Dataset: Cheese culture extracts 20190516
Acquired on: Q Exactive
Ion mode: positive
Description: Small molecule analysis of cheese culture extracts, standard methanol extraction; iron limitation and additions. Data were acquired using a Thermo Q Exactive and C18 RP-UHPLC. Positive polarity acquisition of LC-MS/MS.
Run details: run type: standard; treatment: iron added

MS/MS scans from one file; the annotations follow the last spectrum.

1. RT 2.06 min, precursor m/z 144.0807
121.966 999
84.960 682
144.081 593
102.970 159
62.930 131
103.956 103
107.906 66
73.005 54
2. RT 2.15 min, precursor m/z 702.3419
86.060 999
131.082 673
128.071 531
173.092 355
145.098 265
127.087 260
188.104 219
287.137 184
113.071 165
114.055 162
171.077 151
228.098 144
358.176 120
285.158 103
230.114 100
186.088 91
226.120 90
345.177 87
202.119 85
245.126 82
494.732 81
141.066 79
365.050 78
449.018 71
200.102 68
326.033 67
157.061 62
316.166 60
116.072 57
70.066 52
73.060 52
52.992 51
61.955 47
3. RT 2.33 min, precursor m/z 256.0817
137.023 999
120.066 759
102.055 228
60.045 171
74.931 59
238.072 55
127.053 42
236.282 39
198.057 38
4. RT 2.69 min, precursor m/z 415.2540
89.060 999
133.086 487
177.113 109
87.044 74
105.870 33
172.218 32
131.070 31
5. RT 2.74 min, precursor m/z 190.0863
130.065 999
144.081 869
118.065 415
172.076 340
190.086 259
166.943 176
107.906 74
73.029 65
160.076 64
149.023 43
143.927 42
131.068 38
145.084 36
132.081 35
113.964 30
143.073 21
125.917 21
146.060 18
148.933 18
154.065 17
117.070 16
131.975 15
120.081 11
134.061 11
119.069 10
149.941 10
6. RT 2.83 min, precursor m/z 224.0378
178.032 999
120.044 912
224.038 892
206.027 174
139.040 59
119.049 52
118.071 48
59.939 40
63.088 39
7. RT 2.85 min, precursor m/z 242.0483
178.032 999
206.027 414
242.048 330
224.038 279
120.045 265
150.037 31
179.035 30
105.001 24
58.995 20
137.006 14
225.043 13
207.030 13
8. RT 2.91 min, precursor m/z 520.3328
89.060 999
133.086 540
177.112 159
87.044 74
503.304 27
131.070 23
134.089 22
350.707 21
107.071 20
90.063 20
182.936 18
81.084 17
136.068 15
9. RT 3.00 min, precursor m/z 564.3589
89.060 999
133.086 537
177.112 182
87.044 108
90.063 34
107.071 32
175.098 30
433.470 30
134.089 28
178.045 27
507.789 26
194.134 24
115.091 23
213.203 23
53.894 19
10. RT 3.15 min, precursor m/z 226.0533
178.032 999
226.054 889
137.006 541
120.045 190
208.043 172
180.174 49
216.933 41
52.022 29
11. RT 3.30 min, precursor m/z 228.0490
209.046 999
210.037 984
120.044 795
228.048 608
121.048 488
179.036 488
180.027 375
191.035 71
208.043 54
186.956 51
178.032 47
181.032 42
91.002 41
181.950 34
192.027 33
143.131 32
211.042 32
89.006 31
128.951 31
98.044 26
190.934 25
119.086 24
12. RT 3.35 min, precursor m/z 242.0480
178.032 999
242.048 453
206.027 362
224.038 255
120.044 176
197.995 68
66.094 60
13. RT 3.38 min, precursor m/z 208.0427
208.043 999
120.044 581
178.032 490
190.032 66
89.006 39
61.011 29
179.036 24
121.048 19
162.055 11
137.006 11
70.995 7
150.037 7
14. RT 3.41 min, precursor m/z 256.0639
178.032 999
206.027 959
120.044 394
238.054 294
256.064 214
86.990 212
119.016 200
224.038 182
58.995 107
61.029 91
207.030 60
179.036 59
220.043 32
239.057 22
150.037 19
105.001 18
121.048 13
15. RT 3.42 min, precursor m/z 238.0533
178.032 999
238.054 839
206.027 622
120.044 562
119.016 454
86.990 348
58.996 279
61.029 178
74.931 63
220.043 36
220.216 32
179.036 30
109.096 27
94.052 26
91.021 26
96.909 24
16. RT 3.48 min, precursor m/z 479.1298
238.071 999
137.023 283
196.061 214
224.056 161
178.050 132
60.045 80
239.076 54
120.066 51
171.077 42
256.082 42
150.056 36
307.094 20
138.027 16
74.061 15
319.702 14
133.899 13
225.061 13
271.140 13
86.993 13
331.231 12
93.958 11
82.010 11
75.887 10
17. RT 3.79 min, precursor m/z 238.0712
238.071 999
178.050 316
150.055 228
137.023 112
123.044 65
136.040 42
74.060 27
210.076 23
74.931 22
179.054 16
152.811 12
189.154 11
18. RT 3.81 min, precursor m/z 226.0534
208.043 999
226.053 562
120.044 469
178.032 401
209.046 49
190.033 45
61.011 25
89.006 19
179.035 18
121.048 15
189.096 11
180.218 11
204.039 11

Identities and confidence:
1 (144.0807): Unknown.
2 (702.3419): C28H48N9O12+; most likely C28H47N9O12 as [M+H]+. No structure assigned.
Annotated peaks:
  365.050: C16H13O10+
  358.176: C19H24N3O4+
  316.166: C17H22N3O3+
  287.137: C12H15N8O+
  285.158: C13H17N8+
  245.126: C10H13N8+
  228.098: C9H14N3O4+
  202.119: C8H16N3O3+
  186.088: C7H12N3O3+
  173.092: C7H13N2O3+
  171.077: C7H11N2O3+
  157.061: C6H9N2O3+
  145.098: C6H13N2O2+
  141.066: C6H9N2O2+
  131.082: C5H11N2O2+
  128.071: C6H10NO2+
  127.087: C6H11N2O+
  116.072: C5H10NO2+
  114.055: C5H8NO2+
  113.071: C5H9N2O+
  86.060: C4H8NO+
  70.066: C4H8N+
Candidates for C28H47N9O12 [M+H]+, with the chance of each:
  CC(=O)N(O)CCCC1NC(=O)CNC(=O)CNC(=O)C(C)NC(=O)C(CCCN(O)C(C)=O)NC(=O)C(CCCN(O)C(C)=O)NC1=O (in silico), p=0.15
  CC(=O)N(O)CCCC1N=C(O)CN=C(O)C(C)N=C(O)CN=C(O)C(CCCN(O)C(C)=O)N=C(O)C(CCCN(O)C(C)=O)N=C1O, p=0.05
  other, p=0.80
3 (256.0817): [M+H]+ of methyl 2-[(2,3-dihydroxybenzoyl)amino]-3-hydroxypropanoate (C11H13NO6); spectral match. COC(=O)C(CO)N=C(O)c1cccc(O)c1O.
Annotated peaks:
  137.023: C7H5O3+
  120.066: C4H10NO3+
  102.055: C4H8NO2+
  60.045: C2H6NO+
4 (415.2540): Best structure, with high confidence: Nonaethylene glycol, OCCOCCOCCOCCOCCOCCOCCOCCOCCO (C18H38O10, [M+H]+).
Annotated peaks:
  177.113: C8H17O4+ (piece *CCOCCOCCOCCO)
  133.086: C6H13O3+ (piece *CCOCCOCCO)
  89.060: C4H9O2+ (piece *CCOCCO)
  87.044: C4H7O2+
Candidates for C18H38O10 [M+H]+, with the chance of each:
  Nonaethylene glycol, OCCOCCOCCOCCOCCOCCOCCOCCOCCO, p=0.92
  other, p=0.08
5 (190.0863): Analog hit: Indolelactic acid | O=C(O)C(O)Cc1c[nH]c2ccccc12 | [M+H]+ | delta -15.9949 | -O. That gives C11H11NO2 ([M+H]+). Treat the relationship as a lead only.
Annotated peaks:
  190.086: C11H12NO2+ precursor
  172.076: C11H10NO+ (loss of H2O)
  160.076: C10H10NO+ (loss of CH2O)
  154.065: C11H8N+ (loss of 2 H2O)
  146.060: C9H8NO+ (loss of C2H4O)
  144.081: C10H10N+ (loss of CH2O2)
  132.081: C9H10N+ (loss of C2H2O2)
  130.065: C9H8N+ (loss of C2H4O2)
  118.065: C8H8N+ (loss of C3H4O2)
  117.070: C9H9+ (loss of C2H3NO2)
6 (224.0378): The ion is C10H10NO3S+. Class: Carboxylic acids and derivatives.
Annotated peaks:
  224.038: C10H10NO3S+ precursor
  206.027: C10H8NO2S+ (loss of H2O)
  178.032: C9H8NOS+ (loss of CH2O2)
  120.044: C7H6NO+
  119.049: C8H7O+
7 (242.0483): C10H12NO4S+; most likely C10H11NO4S as [M+H]+. No structure assigned.
Annotated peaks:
  242.048: C10H12NO4S+ precursor
  224.038: C10H10NO3S+ (loss of H2O)
  206.027: C10H8NO2S+ (loss of 2 H2O)
  178.032: C9H8NOS+ (loss of CH2O2 + H2O)
  120.045: C7H6NO+
Candidates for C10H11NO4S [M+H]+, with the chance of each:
  O=C(O)c1ccccc1NC(CS)C(=O)O (in silico), p=0.08
  Oc1ccccc1C1=NC(O)(C(O)O)CS1 (in silico), p=0.04
  other, p=0.88
8 (520.3328): C22H46O12, seen as [M+NH4]+. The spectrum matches undecaethylene glycol, OCCOCCOCCOCCOCCOCCOCCOCCOCCOCCOCCO (MSI level 2).
Annotated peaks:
  177.112: C8H17O4+ (piece *CCOCCOCCOCCO)
  133.086: C6H13O3+ (piece *CCOCCOCCO)
  131.070: C6H11O3+
  89.060: C4H9O2+ (piece *CCOCCO)
  87.044: C4H7O2+
9 (564.3589): Level 3: C24H50O13 | [M+NH4]+ | dodecaethylene glycol or isomer | OCCOCCOCCOCCOCCOCCOCCOCCOCCOCCOCCOCCO.
Annotated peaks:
  177.112: C8H17O4+
  175.098: C8H15O4+
  133.086: C6H13O3+
  89.060: C4H9O2+
  87.044: C4H7O2+
10 (226.0533): C10H12NO3S+; most likely C10H11NO3S as [M+H]+. No structure assigned.
Annotated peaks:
  226.054: C10H12NO3S+ precursor
  208.043: C10H10NO2S+ (loss of H2O)
  178.032: C9H8NOS+ (loss of CH4O2)
  137.006: C7H5OS+ (loss of C3H7NO2)
  120.045: C7H6NO+
Candidates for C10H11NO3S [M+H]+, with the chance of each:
  OCC1N=C(c2ccccc2O)SC1O (in silico), p=0.05
  Oc1ccccc1C1=NC(C(O)O)CS1 (in silico), p=0.05
  other, p=0.90
11 (228.0490): No annotation.
12 (242.0480): C10H12NO4S+; most likely C10H11NO4S as [M+H]+. No structure assigned.
Annotated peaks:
  242.048: C10H12NO4S+ precursor
  224.038: C10H10NO3S+ (loss of H2O)
  206.027: C10H8NO2S+ (loss of 2 H2O)
  178.032: C9H8NOS+ (loss of CH2O2 + H2O)
  120.044: C7H6NO+
Candidates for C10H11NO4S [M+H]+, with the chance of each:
  O=C(O)c1ccccc1NC(CS)C(=O)O (in silico), p=0.08
  Oc1ccccc1C1=NC(O)(C(O)O)CS1 (in silico), p=0.04
  other, p=0.88
13 (208.0427): The ion is C10H10NO2S+.
Annotated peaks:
  208.043: C10H10NO2S+ precursor
  190.032: C10H8NOS+ (loss of H2O)
  178.032: C9H8NOS+ (loss of CH2O)
  120.044: C7H6NO+ (loss of C3H4OS)
  89.006: C3H5OS+
  61.011: C2H5S+
14 (256.0639): C11H14NO4S+; most likely C11H13NO4S as [M+H]+. No structure assigned.
Annotated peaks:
  256.064: C11H14NO4S+ precursor
  238.054: C11H12NO3S+ (loss of H2O)
  224.038: C10H10NO3S+ (loss of CH4O)
  206.027: C10H8NO2S+ (loss of CH6O2)
  178.032: C9H8NOS+ (loss of C2H6O3)
  120.044: C7H6NO+
  119.016: C4H7O2S+
  86.990: C3H3OS+
  61.029: C2H5O2+
  58.995: C2H3S+
15 (238.0533): The ion is C11H12NO3S+. Class: Carboxylic acids and derivatives.
Annotated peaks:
  238.054: C11H12NO3S+ precursor
  206.027: C10H8NO2S+ (loss of CH4O)
  178.032: C9H8NOS+ (loss of C2H4O2)
  120.044: C7H6NO+
  119.016: C4H7O2S+
  86.990: C3H3OS+
  61.029: C2H5O2+
  58.996: C2H3S+
16 (479.1298): The ion is C21H23N2O11+.
Annotated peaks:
  256.082: C11H14NO6+
  238.071: C11H12NO5+
  224.056: C10H10NO5+
  196.061: C9H10NO4+
  178.050: C9H8NO3+
  171.077: C7H11N2O3+
  137.023: C7H5O3+
  120.066: C4H10NO3+
  60.045: C2H6NO+
17 (238.0712): C11H12NO5+; most likely C11H11NO5 as [M+H]+. No structure assigned. Class: Carboxylic acids and derivatives.
Annotated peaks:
  238.071: C11H12NO5+ precursor
  210.076: C10H12NO4+ (loss of CO)
  178.050: C9H8NO3+ (loss of C2H4O2)
  150.055: C8H8NO2+ (loss of C3H4O3)
  137.023: C7H5O3+
  136.040: C7H6NO2+
  123.044: C7H7O2+
  74.060: C3H8NO+
Candidates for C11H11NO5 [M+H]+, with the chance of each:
  COC(=O)C1COC(c2cccc(O)c2O)=N1 (in silico), p=0.10
  COC(=O)C1COC(c2ccc(O)cc2O)=N1 (in silico), p=0.03
  other, p=0.87
18 (226.0534): C10H12NO3S+; most likely C10H11NO3S as [M+H]+. No structure assigned.
Annotated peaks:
  226.053: C10H12NO3S+ precursor
  208.043: C10H10NO2S+ (loss of H2O)
  190.033: C10H8NOS+ (loss of 2 H2O)
  178.032: C9H8NOS+ (loss of CH4O2)
  120.044: C7H6NO+
Candidates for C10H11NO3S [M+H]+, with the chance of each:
  OCC1N=C(c2ccccc2O)SC1O (in silico), p=0.05
  Oc1ccccc1C1=NC(C(O)O)CS1 (in silico), p=0.04
  OCC1(O)CSC(c2ccccc2O)=N1 (in silico), p=0.03
  other, p=0.88
